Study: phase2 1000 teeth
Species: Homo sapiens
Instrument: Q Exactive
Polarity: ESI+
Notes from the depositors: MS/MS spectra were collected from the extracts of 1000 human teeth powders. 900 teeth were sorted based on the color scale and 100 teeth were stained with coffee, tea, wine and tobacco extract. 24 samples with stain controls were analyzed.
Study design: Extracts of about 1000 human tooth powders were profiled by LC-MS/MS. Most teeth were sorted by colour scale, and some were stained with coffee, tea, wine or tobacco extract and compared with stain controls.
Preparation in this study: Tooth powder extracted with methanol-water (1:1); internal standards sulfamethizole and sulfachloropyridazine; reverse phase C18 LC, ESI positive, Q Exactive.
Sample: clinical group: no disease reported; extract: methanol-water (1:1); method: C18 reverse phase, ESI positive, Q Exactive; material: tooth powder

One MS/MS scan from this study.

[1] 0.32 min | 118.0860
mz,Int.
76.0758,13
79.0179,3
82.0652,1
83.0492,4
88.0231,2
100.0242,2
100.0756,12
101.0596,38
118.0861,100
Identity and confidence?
The ion is C5H12NO2+. (p = 1.00).
Peak assignments: 76.0758 C3H10NO+ loss of C2H2O; 83.0492 C5H7O+ loss of H2O + NH3; 100.0756 C5H10NO+ loss of H2O; 101.0596 C5H9O2+ loss of NH3; 118.0861 C5H12NO2+ (precursor)
